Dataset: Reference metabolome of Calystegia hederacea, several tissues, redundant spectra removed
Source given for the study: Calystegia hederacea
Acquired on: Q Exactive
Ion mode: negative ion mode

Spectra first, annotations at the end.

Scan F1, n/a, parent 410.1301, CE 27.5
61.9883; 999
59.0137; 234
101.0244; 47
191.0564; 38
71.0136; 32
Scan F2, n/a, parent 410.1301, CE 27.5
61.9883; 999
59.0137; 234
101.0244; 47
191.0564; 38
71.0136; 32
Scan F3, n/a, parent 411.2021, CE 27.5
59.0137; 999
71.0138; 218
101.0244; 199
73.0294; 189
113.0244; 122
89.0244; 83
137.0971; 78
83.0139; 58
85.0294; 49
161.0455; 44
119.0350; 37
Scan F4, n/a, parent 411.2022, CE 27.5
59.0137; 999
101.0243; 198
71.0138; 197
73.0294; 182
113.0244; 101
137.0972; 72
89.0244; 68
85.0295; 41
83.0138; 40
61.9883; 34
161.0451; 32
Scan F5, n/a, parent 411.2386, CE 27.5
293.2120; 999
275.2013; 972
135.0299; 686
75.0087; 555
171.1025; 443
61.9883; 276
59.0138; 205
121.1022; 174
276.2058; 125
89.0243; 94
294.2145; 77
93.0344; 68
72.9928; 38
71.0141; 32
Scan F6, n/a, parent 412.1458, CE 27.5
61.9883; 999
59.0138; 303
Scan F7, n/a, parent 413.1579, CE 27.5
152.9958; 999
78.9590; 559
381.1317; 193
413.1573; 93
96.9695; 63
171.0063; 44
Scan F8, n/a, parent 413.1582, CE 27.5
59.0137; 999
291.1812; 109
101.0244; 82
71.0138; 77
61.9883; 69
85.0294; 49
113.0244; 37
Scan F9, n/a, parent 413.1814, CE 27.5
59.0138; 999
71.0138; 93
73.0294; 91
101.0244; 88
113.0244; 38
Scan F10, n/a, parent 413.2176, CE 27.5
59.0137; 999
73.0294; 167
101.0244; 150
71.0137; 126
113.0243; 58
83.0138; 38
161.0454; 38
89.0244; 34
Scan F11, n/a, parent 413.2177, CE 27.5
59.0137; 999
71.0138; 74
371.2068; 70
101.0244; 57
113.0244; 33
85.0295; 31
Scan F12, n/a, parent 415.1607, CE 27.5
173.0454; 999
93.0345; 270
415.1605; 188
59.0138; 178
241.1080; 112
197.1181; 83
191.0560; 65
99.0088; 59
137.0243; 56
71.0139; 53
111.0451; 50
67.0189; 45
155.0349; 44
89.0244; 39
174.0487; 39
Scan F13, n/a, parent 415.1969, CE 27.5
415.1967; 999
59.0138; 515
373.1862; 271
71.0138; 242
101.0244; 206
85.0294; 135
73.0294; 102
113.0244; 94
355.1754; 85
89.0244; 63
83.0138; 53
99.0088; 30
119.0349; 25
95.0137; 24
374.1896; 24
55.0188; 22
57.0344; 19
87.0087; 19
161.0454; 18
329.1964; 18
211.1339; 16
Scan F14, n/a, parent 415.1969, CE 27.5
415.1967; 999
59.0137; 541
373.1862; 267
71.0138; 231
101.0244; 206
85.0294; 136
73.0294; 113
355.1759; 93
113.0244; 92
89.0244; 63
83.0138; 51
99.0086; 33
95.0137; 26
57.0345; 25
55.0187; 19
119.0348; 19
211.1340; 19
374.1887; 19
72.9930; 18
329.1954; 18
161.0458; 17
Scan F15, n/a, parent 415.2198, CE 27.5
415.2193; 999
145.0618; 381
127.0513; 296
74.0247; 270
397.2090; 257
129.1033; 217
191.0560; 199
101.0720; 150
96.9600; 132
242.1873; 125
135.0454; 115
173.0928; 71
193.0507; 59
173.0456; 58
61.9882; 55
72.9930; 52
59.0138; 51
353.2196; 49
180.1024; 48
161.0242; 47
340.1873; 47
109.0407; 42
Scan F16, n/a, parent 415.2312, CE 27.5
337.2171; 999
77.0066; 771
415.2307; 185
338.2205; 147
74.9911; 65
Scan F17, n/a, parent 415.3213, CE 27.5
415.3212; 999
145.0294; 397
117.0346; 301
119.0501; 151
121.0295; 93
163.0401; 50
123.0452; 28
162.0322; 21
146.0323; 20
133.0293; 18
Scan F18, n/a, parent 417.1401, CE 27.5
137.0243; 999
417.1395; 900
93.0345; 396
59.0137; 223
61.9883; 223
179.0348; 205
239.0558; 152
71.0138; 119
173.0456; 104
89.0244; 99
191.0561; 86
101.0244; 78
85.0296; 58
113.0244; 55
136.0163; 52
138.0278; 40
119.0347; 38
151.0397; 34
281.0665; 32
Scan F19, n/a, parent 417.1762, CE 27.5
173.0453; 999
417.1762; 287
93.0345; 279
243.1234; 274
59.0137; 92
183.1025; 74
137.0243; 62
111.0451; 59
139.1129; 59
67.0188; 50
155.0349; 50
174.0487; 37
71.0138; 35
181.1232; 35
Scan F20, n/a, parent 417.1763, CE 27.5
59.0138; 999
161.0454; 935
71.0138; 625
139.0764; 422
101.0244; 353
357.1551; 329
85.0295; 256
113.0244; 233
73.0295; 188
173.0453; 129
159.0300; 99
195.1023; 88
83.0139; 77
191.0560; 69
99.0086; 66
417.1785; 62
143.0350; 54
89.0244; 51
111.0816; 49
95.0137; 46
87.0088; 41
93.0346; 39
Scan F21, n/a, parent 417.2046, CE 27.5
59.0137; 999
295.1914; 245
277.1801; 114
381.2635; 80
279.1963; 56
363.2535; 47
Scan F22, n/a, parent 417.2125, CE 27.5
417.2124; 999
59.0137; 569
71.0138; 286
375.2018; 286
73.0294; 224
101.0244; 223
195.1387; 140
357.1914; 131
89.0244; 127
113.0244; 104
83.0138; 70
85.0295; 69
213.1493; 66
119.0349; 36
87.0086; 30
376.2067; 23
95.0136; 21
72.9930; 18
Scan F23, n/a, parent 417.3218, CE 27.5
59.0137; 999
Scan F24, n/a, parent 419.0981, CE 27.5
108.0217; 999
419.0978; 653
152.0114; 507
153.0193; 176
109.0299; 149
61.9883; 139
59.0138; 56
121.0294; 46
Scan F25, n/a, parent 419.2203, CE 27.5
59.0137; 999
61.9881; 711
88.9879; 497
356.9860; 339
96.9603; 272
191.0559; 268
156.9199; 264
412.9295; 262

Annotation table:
F1 (410.1301): Formula only (level 4): ion C15H24NO12-; adduct uncertain.
Peaks:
- 101.0244 = C4H5O3-
- 59.0137 = C2H3O2-
F2 (410.1301): Formula only (level 4): ion C15H24NO12-; adduct uncertain.
Peaks:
- 101.0244 = C4H5O3-
- 59.0137 = C2H3O2-
F3 (411.2021): C21H31O8-; most likely C21H32O8 as [M-H]-. No structure assigned.
Peaks:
- 161.0455 = C6H9O5-
- 137.0971 = C9H13O-
- 113.0244 = C5H5O3-
- 101.0244 = C4H5O3-
- 89.0244 = C3H5O3-
- 85.0294 = C4H5O2-
- 83.0139 = C4H3O2-
- 73.0294 = C3H5O2-
- 71.0138 = C3H3O2-
- 59.0137 = C2H3O2-
Possible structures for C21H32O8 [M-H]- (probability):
- CC(=O)OCC1OC(OC(C)C=CC2C(C)=CC(=O)CC2(C)C)C(O)C(O)C1O, p=29%
- CC(=O)OC1C(OC(C)C=CC2C(C)=CC(=O)CC2(C)C)OC(CO)C(O)C1O (in silico), p=3%
- not listed, p=68%
F4 (411.2022): C21H31O8-; most likely C21H32O8 as [M-H]-. No structure assigned.
Peaks:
- 137.0972 = C9H13O-
- 113.0244 = C5H5O3-
- 101.0243 = C4H5O3-
- 89.0244 = C3H5O3-
- 85.0295 = C4H5O2-
- 83.0138 = C4H3O2-
- 73.0294 = C3H5O2-
- 71.0138 = C3H3O2-
- 59.0137 = C2H3O2-
Possible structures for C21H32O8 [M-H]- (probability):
- CC(=O)OCC1OC(OC(C)C=CC2C(C)=CC(=O)CC2(C)C)C(O)C(O)C1O, p=29%
- CC(=O)OC1C(OC(C)C=CC2C(C)=CC(=O)CC2(C)C)OC(CO)C(O)C1O (in silico), p=3%
- not listed, p=68%
F5 (411.2386): Ion formula C22H35O7-; adduct and structure open. (p = 0.95).
Peaks:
- 293.2120 = C18H29O3- loss of C4H6O4
- 171.1025 = C9H15O3-
- 135.0299 = C4H7O5-
- 121.1022 = C9H13-
- 93.0344 = C6H5O-
- 89.0243 = C3H5O3-
- 75.0087 = C2H3O3-
- 59.0138 = C2H3O2-
F6 (412.1458): Precursor ion composition C15H26NO12-; no structure assigned.
Peaks:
- 59.0138 = C2H3O2-
F7 (413.1579): Ion formula C16H30O10P-; adduct and structure open. Class: Glycerophospholipids. (p = 0.98).
Peaks:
- 413.1573 = C16H30O10P- (precursor)
- 381.1317 = C15H26O9P- loss of CH4O
- 171.0063 = C3H8O6P-
- 152.9958 = C3H6O5P-
- 96.9695 = H2O4P-
- 78.9590 = O3P-
F8 (413.1582): Level 4: C16H30O10P-.
Peaks:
- 291.1812 = C14H27O6- loss of C2H3O4P
- 101.0244 = C4H5O3-
- 85.0294 = C4H5O2-
- 71.0138 = C3H3O2-
- 59.0137 = C2H3O2-
F9 (413.1814): Ion formula C20H29O9-; adduct and structure open. (p = 0.99).
Peaks:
- 101.0244 = C4H5O3-
- 73.0294 = C3H5O2-
- 71.0138 = C3H3O2-
- 59.0138 = C2H3O2-
F10 (413.2176): C21H33O8-; most likely C21H34O8 as [M-H]-. No structure assigned.
Peaks:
- 113.0243 = C5H5O3-
- 101.0244 = C4H5O3-
- 73.0294 = C3H5O2-
- 71.0137 = C3H3O2-
- 59.0137 = C2H3O2-
Possible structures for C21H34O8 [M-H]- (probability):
- CC(=O)OC1C(OC(C)CCC2C(C)=CC(=O)CC2(C)C)OC(CO)C(O)C1O (in silico), p=10%
- not listed, p=90%
F11 (413.2177): C21H33O8-; most likely C21H34O8 as [M-H]-. No structure assigned.
Peaks:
- 101.0244 = C4H5O3-
- 71.0138 = C3H3O2-
- 59.0137 = C2H3O2-
Possible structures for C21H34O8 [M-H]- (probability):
- CC(=O)OC1C(OC(C)CCC2C(C)=CC(=O)CC2(C)C)OC(CO)C(O)C1O (in silico), p=10%
- not listed, p=90%
F12 (415.1607): C19H27O10-; most likely C19H28O10 as [M-H]-. No structure assigned.
Peaks:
- 415.1605 = C19H27O10- (precursor)
- 241.1080 = C12H17O5- loss of C7H10O5
- 197.1181 = C11H17O3-
- 191.0560 = C7H11O6-
- 173.0454 = C7H9O5-
- 155.0349 = C7H7O4-
- 137.0243 = C7H5O3-
- 111.0451 = C6H7O2-
- 99.0088 = C4H3O3-
- 93.0345 = C6H5O-
- 71.0139 = C3H3O2-
- 67.0189 = C4H3O-
- 59.0138 = C2H3O2-
F13 (415.1969): Ion formula C20H31O9-; adduct and structure open. (p = 1.00).
Peaks:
- 415.1967 = C20H31O9- (precursor)
- 119.0349 = C4H7O4-
- 113.0244 = C5H5O3-
- 101.0244 = C4H5O3-
- 99.0088 = C4H3O3-
- 95.0137 = C5H3O2-
- 89.0244 = C3H5O3-
- 85.0294 = C4H5O2-
- 83.0138 = C4H3O2-
- 73.0294 = C3H5O2-
- 71.0138 = C3H3O2-
- 59.0138 = C2H3O2-
- 55.0188 = C3H3O-
F14 (415.1969): Ion formula C20H31O9-; adduct and structure open. (p = 1.00).
Peaks:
- 415.1967 = C20H31O9- (precursor)
- 355.1759 = C18H27O7- loss of C2H4O2
- 113.0244 = C5H5O3-
- 101.0244 = C4H5O3-
- 99.0086 = C4H3O3-
- 95.0137 = C5H3O2-
- 89.0244 = C3H5O3-
- 85.0294 = C4H5O2-
- 83.0138 = C4H3O2-
- 73.0294 = C3H5O2-
- 71.0138 = C3H3O2-
- 59.0137 = C2H3O2-
- 57.0345 = C3H5O-
F15 (415.2198): Ion formula C18H31N4O7-; adduct and structure open. (p = 1.00).
Peaks:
- 415.2193 = C18H31N4O7- (precursor)
- 397.2090 = C18H29N4O6- loss of H2O
- 353.2196 = C17H29N4O4- loss of CH2O3
- 242.1873 = C12H24N3O2- loss of C6H7NO5
- 193.0507 = C10H9O4-
- 191.0560 = C7H11O6-
- 180.1024 = C8H12N4O-•
- 173.0928 = C7H13N2O3-
- 173.0456 = C7H9O5-
- 161.0242 = C9H5O3-
- 145.0618 = C5H9N2O3-
- 135.0454 = C8H7O2-
- 129.1033 = C6H13N2O-
- 127.0513 = C5H7N2O2-
- 109.0407 = C5H5N2O-
- 101.0720 = C4H9N2O-
- 74.0247 = C2H4NO2-
- 72.9930 = C2HO3-
- 59.0138 = C2H3O2-
F16 (415.2312): Ion formula C25H35O3S-; adduct and structure open. (p = 0.92).
Peaks:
- 415.2307 = C25H35O3S- (precursor)
- 337.2171 = C23H29O2- loss of C2H6OS
- 77.0066 = C2H5OS-
- 74.9911 = C2H3OS-
F17 (415.3213): C27H43O3-; most likely C27H44O3 as [M-H]-. No structure assigned. Class: Cinnamic acids and derivatives.
Peaks:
- 415.3212 = C27H43O3- (precursor)
- 163.0401 = C9H7O3-
- 145.0294 = C9H5O2-
- 133.0293 = C8H5O2-
- 123.0452 = C7H7O2-
- 121.0295 = C7H5O2-
- 119.0501 = C8H7O-
- 117.0346 = C8H5O-
Possible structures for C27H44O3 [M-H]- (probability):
- Octadecyl cis-p-coumarate, CCCCCCCCCCCCCCCCCCOC(=O)C=Cc1ccc(O)cc1, p=51%
- not listed, p=49%
F18 (417.1401): Ion formula C18H25O11-; adduct and structure open. Class: Fatty Acyls. (p = 1.00).
Peaks:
- 417.1395 = C18H25O11- (precursor)
- 239.0558 = C11H11O6- loss of C7H14O5
- 191.0561 = C7H11O6-
- 179.0348 = C9H7O4-
- 173.0456 = C7H9O5-
- 137.0243 = C7H5O3-
- 113.0244 = C5H5O3-
- 101.0244 = C4H5O3-
- 93.0345 = C6H5O-
- 89.0244 = C3H5O3-
- 85.0296 = C4H5O2-
- 71.0138 = C3H3O2-
- 59.0137 = C2H3O2-
F19 (417.1762): Ion formula C19H29O10-; adduct and structure open. (p = 0.93).
Peaks:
- 417.1762 = C19H29O10- (precursor)
- 183.1025 = C10H15O3-
- 173.0453 = C7H9O5-
- 155.0349 = C7H7O4-
- 139.1129 = C9H15O-
- 137.0243 = C7H5O3-
- 111.0451 = C6H7O2-
- 93.0345 = C6H5O-
- 67.0188 = C4H3O-
- 59.0137 = C2H3O2-
F20 (417.1763): Ion formula C19H29O10-; adduct and structure open. (p = 1.00).
Peaks:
- 417.1785 = C19H29O10- (precursor)
- 195.1023 = C11H15O3-
- 191.0560 = C7H11O6-
- 173.0453 = C7H9O5-
- 161.0454 = C6H9O5-
- 159.0300 = C6H7O5-
- 143.0350 = C6H7O4-
- 139.0764 = C8H11O2-
- 113.0244 = C5H5O3-
- 111.0816 = C7H11O-
- 101.0244 = C4H5O3-
- 99.0086 = C4H3O3-
- 95.0137 = C5H3O2-
- 89.0244 = C3H5O3-
- 87.0088 = C3H3O3-
- 85.0295 = C4H5O2-
- 83.0139 = C4H3O2-
- 73.0295 = C3H5O2-
- 71.0138 = C3H3O2-
- 59.0138 = C2H3O2-
F21 (417.2046): No confident match or formula.
F22 (417.2125): Ion formula C20H33O9-; adduct and structure open. Class: Fatty Acyls. (p = 1.00).
Peaks:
- 417.2124 = C20H33O9- (precursor)
- 213.1493 = C12H21O3-
- 195.1387 = C12H19O2-
- 119.0349 = C4H7O4-
- 113.0244 = C5H5O3-
- 101.0244 = C4H5O3-
- 89.0244 = C3H5O3-
- 87.0086 = C3H3O3-
- 85.0295 = C4H5O2-
- 83.0138 = C4H3O2-
- 73.0294 = C3H5O2-
- 71.0138 = C3H3O2-
- 59.0137 = C2H3O2-
F23 (417.3218): Ion formula C23H45O6-; adduct and structure open. (p = 0.96).
Peaks:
- 59.0137 = C2H3O2-
F24 (419.0981): Ion formula C20H19O10-; adduct and structure open. Class: Organooxygen compounds.
Peaks:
- 419.0978 = C20H19O10- (precursor)
- 153.0193 = C7H5O4-
- 152.0114 = C7H4O4-•
- 121.0294 = C7H5O2-
- 109.0299 = C6H5O2-
- 108.0217 = C6H4O2-•
- 59.0138 = C2H3O2-
F25 (419.2203): No annotation.
